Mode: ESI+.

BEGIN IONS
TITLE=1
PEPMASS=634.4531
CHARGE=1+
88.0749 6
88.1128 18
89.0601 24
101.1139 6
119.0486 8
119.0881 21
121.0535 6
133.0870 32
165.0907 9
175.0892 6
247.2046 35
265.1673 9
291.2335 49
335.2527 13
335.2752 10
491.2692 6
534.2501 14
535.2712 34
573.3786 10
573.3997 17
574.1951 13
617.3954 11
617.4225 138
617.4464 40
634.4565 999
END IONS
Composition C33H64NO10+; not identified further. Likely class: Phenol ethers. Confidence 1.00. Retention time: 80 s.
Annotated peaks: m/z 634.4565 C33H64NO10+ precursor | m/z 617.4225 C33H61O10+ (loss of NH3) | m/z 573.3997 C31H57O9+ (loss of C2H7NO) | m/z 335.2752 C25H35+ | m/z 291.2335 C19H31O2+ | m/z 247.2046 C17H27O+ | m/z 165.0907 C10H13O2+ | m/z 133.0870 C6H13O3+ | m/z 119.0486 C8H7O+ | m/z 89.0601 C4H9O2+

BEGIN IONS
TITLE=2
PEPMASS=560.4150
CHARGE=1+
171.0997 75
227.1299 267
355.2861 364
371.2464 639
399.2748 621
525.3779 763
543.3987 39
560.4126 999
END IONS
Composition C30H58NO8+; not identified further. Likely class: Glycerolipids. Confidence 1.00. Retention time: 157 s.
Annotated peaks: m/z 560.4126 C30H58NO8+ precursor | m/z 525.3779 C30H53O7+ (loss of H2O + NH3) | m/z 399.2748 C22H39O6+ | m/z 355.2861 C21H39O4+ | m/z 227.1299 C15H17NO+•

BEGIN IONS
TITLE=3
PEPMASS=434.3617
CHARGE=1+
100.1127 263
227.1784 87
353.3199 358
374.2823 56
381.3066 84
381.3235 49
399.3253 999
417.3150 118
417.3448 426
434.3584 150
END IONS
Composition C27H48NO3+; not identified further. Likely class: Steroids and steroid derivatives. Confidence 1.00. Retention time: 192 s.
Annotated peaks: m/z 434.3584 C27H48NO3+ precursor | m/z 399.3253 C27H43O2+ (loss of H2O + NH3) | m/z 353.3199 C26H41+ (loss of CH7NO3) | m/z 227.1784 C17H23+

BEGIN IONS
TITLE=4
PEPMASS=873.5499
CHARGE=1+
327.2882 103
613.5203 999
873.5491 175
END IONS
[M+H]+ of PI 37:4, C46H81O13P. Confidence 1.00. Retention time: 334 s.
Annotated peaks: m/z 873.5491 C46H82O13P+ precursor | m/z 613.5203 C40H69O4+ | m/z 327.2882 C20H39O3+

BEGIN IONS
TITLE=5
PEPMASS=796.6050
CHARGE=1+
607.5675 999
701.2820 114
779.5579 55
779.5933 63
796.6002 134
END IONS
PG 36:0, C42H83O10P, [M+NH4]+; phosphatidylglycerol (or its isomer BMP) by its class-specific fragments. Retention time: 416 s.
Annotated peaks: m/z 796.6002 C42H87NO10P+ precursor | m/z 607.5675 C39H75O4+

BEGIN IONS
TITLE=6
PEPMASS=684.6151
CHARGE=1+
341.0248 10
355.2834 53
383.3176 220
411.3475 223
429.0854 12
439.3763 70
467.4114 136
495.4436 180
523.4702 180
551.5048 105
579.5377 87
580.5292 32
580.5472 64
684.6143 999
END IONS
Composition C41H82NO6+; not identified further. Likely class: Glycerolipids. Confidence 1.00. Retention time: 549 s.
Annotated peaks: m/z 684.6143 C41H82NO6+ precursor | m/z 580.5472 C40H70NO+ | m/z 580.5292 C36H70NO4+ | m/z 579.5377 C37H71O4+ | m/z 551.5048 C35H67O4+ | m/z 523.4702 C33H63O4+ | m/z 495.4436 C31H59O4+ | m/z 467.4114 C29H55O4+ | m/z 439.3763 C27H51O4+ | m/z 411.3475 C25H47O4+ | m/z 383.3176 C23H43O4+ | m/z 355.2834 C21H39O4+

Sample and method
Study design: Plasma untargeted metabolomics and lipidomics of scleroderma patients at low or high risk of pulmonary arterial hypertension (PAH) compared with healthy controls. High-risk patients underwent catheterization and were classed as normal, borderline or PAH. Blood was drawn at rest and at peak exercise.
Run details: material: lipid standards; method: reversed-phase LC-MS, positive mode, QTOF; run type: standard
Data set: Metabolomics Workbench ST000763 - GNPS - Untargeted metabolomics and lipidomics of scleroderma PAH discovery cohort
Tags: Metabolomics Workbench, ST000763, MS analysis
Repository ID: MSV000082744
